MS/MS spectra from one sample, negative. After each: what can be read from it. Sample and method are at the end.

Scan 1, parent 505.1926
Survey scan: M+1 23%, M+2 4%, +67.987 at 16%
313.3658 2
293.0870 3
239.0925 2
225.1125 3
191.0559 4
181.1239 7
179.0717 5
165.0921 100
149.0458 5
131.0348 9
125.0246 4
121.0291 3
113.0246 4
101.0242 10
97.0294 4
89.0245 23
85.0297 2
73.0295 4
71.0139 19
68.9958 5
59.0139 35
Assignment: Peaks explained: 165.0921 C10H13O2-, 89.0245 C3H5O3-, 71.0139 C3H3O2-, 59.0139 C2H3O2-. Ion C22H33O13-, likely [M+HCOO]- of C21H32O11; structure open. Confidence 0.97. RT = 411 s CE 60.
Ranked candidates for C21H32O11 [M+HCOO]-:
- C=C(C)C1CC=C(C(=O)OC2OC(COC3OCC(O)C(O)C3O)C(O)C(O)C2O)CC1, p=20%
- CC1(C)C2CC=C(C(=O)OC3OC(COC4OCC(O)C(O)C4O)C(O)C(O)C3O)C1C2, p=6%
- CC(CCc1ccc(O)cc1)OC1OC(COC2OCC(O)C(O)C2O)C(O)C(O)C1O, p=5%
- none of these, p=69%

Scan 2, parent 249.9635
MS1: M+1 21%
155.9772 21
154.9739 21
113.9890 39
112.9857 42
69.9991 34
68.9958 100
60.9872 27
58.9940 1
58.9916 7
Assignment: Unknown. RT = 411 s CE 60.

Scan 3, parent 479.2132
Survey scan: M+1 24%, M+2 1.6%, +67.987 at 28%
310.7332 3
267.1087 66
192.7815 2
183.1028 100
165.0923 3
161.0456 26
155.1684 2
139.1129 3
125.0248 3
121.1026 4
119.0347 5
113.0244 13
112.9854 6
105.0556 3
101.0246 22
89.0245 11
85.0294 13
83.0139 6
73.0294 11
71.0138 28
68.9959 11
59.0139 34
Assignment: Main product ions: 267.1087 C10H19O8-, 183.1028 C10H15O3-, 161.0456 C6H9O5-, 101.0246 C4H5O3-, 71.0138 C3H3O2-, 59.0139 C2H3O2-. Ion formula C21H35O12-; adduct and structure open. Confidence 1.00. RT = 384 s CE 60.

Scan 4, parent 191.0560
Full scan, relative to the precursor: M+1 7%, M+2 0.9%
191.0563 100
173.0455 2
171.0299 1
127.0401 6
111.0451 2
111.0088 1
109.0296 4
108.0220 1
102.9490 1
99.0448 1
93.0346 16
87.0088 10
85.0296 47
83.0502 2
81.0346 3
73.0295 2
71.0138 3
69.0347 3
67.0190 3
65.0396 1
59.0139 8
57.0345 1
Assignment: Peaks explained: 93.0346 C6H5O-, 87.0088 C3H3O3-, 85.0296 C4H5O2-. [M-H]- of Quinic acid (C7H12O6); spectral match. O=C(O)C1(O)CC(O)C(O)C(O)C1. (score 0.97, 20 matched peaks). RT = 386 s CE 60.

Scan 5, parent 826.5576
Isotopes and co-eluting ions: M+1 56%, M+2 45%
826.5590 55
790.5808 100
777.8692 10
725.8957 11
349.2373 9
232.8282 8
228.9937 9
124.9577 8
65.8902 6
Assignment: Unknown. RT = 408 s CE 60.

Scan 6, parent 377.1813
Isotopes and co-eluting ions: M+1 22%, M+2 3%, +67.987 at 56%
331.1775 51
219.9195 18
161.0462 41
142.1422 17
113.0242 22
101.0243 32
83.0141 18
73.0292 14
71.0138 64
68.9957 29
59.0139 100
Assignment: Ion formula C17H29O9-; adduct and structure open. Class: Prenol lipids. Confidence 1.00. RT = 411 s CE 60.

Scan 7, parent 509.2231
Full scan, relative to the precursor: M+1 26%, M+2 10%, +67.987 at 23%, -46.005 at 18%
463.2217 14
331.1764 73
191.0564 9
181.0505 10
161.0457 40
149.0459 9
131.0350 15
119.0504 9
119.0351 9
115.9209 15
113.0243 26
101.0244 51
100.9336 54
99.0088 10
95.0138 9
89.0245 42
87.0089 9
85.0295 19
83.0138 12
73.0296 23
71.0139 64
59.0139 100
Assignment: Ion formula C22H37O13-; adduct and structure open. Confidence 1.00. RT = 405 s CE 60.

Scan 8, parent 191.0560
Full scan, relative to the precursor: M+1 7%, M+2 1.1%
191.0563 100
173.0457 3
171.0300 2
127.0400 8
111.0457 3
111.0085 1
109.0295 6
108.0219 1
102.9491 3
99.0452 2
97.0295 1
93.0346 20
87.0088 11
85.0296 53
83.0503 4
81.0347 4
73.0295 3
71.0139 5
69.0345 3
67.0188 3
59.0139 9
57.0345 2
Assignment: Fragments: 93.0346 C6H5O-, 87.0088 C3H3O3-, 85.0296 C4H5O2-. Level 2: Quinic acid | C7H12O6 | [M-H]- | O=C(O)C1(O)CC(O)C(O)C(O)C1. Class: Organic oxygen compounds > Organooxygen compounds. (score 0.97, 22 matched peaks). RT = 404 s CE 60.

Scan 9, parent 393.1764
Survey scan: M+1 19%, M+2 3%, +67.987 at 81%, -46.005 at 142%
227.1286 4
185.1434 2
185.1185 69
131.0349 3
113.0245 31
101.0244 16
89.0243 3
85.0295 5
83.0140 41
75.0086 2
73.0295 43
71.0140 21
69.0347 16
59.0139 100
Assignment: Fragment formulas: 185.1185 C10H17O3-, 83.0140 C4H3O2-, 73.0295 C3H5O2-, 59.0139 C2H3O2-. Ion formula C17H29O10-; adduct and structure open. Confidence 1.00. RT = 403 s CE 60.

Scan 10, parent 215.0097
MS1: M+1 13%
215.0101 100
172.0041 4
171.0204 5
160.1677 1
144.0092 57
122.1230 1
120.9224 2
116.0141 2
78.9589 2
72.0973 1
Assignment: Ion C10H3N2O4-, likely [M-H]- of C10H4N2O4; structure open. Confidence 0.99. RT = 402 s CE 60.
Ranked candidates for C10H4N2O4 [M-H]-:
- pyrrolo[3,4-f]isoindole-1,3,5,7-tetrone, O=c1[nH]c(=O)c2cc3c(=O)[nH]c(=O)c3cc12, p=49%
- pyrrolo[3,4-e]isoindole-1,3,6,8-tetrone, O=c1[nH]c(=O)c2c1ccc1c(=O)[nH]c(=O)c12, p=11%
- 3,5-diiminofuro[3,4-f][2]benzofuran-1,7-dione, N=c1oc(=O)c2cc3c(=O)oc(=N)c3cc12, p=4%
- none of these, p=36%

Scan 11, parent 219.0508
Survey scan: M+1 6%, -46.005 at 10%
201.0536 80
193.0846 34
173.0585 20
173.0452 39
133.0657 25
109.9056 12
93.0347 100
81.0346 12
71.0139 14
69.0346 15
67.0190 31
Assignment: Fragment formulas: 173.0452 C7H9O5-, 93.0347 C6H5O-. Ion formula C8H11O7-; adduct and structure open. Class: Organooxygen compounds. Confidence 0.94. RT = 385 s CE 60.

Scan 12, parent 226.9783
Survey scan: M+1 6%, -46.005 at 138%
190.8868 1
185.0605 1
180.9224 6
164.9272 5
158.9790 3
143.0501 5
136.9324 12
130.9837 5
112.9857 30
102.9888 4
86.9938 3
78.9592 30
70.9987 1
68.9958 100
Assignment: Ion formula C4HF6O4-; adduct and structure open. Class: Carboxylic acids and derivatives. Confidence 0.98. RT = 400 s CE 60.

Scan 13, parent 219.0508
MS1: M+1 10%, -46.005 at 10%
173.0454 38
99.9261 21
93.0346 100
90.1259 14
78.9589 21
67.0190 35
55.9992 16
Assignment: Peaks explained: 173.0454 C7H9O5-, 93.0346 C6H5O-. Ion formula C8H11O7-; adduct and structure open. Class: Organooxygen compounds. Confidence 0.99. RT = 405 s CE 60.

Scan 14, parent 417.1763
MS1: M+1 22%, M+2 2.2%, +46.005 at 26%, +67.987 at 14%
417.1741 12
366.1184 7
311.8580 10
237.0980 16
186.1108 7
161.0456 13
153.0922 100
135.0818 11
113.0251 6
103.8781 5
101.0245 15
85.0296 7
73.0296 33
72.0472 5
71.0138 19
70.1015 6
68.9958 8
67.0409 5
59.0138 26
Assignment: Fragments: 237.0980 C9H17O7-, 153.0922 C9H13O2-, 101.0245 C4H5O3-, 73.0296 C3H5O2-, 71.0138 C3H3O2-, 59.0138 C2H3O2-. Ion formula C19H29O10-; adduct and structure open. Confidence 0.95. RT = 394 s CE 60.

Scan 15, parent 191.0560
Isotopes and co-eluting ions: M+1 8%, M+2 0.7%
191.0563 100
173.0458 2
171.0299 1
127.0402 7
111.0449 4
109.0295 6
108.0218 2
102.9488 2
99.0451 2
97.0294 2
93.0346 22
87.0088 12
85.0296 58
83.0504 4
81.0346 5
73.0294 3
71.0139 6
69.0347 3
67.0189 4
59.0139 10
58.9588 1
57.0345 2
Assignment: Putatively Quinic acid (C7H12O6, [M-H]-): O=C(O)C1(O)CC(O)C(O)C(O)C1. Class: Organic oxygen compounds > Organooxygen compounds. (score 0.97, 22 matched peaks). RT = 395 s CE 60.

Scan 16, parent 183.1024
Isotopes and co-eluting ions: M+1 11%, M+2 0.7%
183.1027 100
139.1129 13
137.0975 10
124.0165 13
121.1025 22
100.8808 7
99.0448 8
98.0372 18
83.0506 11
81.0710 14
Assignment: Fragment formulas: 139.1129 C9H15O-, 121.1025 C9H13-, 83.0506 C5H7O-, 81.0710 C6H9-. Ion formula C10H15O3-; adduct and structure open. Confidence 1.00. RT = 392 s CE 60.

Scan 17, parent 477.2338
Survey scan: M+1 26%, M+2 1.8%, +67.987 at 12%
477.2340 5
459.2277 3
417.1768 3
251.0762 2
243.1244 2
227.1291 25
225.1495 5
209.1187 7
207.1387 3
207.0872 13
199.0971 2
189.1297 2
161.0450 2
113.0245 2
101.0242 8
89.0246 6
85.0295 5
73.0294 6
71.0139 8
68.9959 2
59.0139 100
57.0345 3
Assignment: Peaks explained: 227.1291 C12H19O4-, 207.0872 C8H15O6-, 101.0242 C4H5O3-, 59.0139 C2H3O2-. Ion formula C22H37O11-; adduct and structure open. Confidence 0.98. RT = 411 s CE 60.

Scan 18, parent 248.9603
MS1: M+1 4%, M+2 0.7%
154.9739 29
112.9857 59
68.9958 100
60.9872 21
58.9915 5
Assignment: Ion formula C4F6NaO4-; adduct and structure open. Another ion of the same compound would help confirm this. Confidence 0.96. RT = 397 s CE 60.

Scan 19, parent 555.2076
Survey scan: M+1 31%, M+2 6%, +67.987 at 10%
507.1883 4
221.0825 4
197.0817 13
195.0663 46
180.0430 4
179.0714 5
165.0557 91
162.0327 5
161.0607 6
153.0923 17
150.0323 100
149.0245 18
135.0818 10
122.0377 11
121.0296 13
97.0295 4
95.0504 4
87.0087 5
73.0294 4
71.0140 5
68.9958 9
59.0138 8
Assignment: Fragments: 195.0663 C10H11O4-, 165.0557 C9H9O3-, 153.0923 C9H13O2-, 149.0245 C8H5O3-. Best ion formula, uncertain: C26H35O13-. Confidence 0.64. RT = 387 s CE 60.

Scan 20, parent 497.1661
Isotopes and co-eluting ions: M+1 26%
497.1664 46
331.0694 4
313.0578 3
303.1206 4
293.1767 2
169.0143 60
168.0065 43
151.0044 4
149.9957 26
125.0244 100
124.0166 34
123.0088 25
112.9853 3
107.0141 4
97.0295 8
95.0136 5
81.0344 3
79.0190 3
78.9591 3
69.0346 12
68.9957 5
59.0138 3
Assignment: Marker ions: 169.0143 gallate. [M-H]- of C23H30O12. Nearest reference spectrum cypellocarpin A, C1(Oc2cc(C(=O)O)cc(O)c2O)OC(COC(=O)C2=CCC(C(C)(C)O)CC2)C(O)C(O)C1O; the fit is partial, so an isomer is as likely. The spectrum does not separate it from Eucalmaidin B (CC(C)(O)C1CC=C(C(=O)OCC2OC(Oc3c(O)cc(C(=O)O)cc3O)C(O)C(O)C2O)CC1). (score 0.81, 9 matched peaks). RT = 412 s CE 60.

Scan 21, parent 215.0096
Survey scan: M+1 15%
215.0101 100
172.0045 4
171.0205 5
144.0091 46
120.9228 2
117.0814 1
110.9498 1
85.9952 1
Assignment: Ion C10H3N2O4-, likely [M-H]- of C10H4N2O4; structure open. Confidence 0.98. RT = 393 s CE 60.
Ranked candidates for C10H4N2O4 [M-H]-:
- pyrrolo[3,4-f]isoindole-1,3,5,7-tetrone, O=c1[nH]c(=O)c2cc3c(=O)[nH]c(=O)c3cc12, p=49%
- pyrrolo[3,4-e]isoindole-1,3,6,8-tetrone, O=c1[nH]c(=O)c2c1ccc1c(=O)[nH]c(=O)c12, p=11%
- 3,5-diiminofuro[3,4-f][2]benzofuran-1,7-dione, N=c1oc(=O)c2cc3c(=O)oc(=N)c3cc12, p=4%
- none of these, p=36%

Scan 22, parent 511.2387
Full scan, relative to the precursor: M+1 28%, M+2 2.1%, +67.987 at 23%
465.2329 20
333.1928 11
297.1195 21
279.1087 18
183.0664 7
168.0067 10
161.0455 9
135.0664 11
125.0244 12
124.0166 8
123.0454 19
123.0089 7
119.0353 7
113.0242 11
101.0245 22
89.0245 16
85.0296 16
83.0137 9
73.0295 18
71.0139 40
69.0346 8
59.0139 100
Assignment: Fragments: 297.1195 C11H21O9-, 279.1087 C11H19O8-, 123.0454 C7H7O2-, 101.0245 C4H5O3-, 71.0139 C3H3O2-, 59.0139 C2H3O2-. Ion formula C22H39O13-; adduct and structure open. Confidence 1.00. RT = 397 s CE 60.

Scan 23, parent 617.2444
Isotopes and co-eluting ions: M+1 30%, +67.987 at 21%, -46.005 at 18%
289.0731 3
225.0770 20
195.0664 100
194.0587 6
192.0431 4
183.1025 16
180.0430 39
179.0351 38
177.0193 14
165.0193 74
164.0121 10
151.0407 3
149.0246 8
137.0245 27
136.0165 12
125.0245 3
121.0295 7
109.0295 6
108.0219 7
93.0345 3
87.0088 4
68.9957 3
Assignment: Fragments: 195.0664 C10H11O4-, 165.0193 C8H5O4-. Ion formula C28H41O15-; adduct and structure open. Confidence 0.97. RT = 389 s CE 60.

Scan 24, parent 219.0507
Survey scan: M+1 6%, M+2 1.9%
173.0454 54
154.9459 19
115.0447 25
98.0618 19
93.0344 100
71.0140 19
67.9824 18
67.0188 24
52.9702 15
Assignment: Assigned ions: 173.0454 C7H9O5-, 93.0344 C6H5O-. Ion formula C8H11O7-; adduct and structure open. Confidence 1.00. RT = 394 s CE 60.

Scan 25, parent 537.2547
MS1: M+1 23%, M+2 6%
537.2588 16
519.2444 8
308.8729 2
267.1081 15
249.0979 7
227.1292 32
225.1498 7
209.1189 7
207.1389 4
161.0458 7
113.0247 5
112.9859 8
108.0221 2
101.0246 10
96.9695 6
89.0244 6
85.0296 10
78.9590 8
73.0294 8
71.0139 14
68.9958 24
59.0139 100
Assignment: Fragment formulas: 227.1292 C12H19O4-, 59.0139 C2H3O2-. Ion C24H41O13-, likely [M-H]- of C24H42O13; structure open. Confidence 0.96. RT = 387 s CE 60.

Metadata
Organism or sample type: Quercus ilex
Instrument: Thermo Q Exactive Orbitrap
This injection: method: negative mode; treatment: control (watered, not inoculated); time: day 12; material: leaf; chromatography: Reversed phase; ACQUITY UPLC BEH C18 (100 x 2.1mm,1.7um)
Dataset: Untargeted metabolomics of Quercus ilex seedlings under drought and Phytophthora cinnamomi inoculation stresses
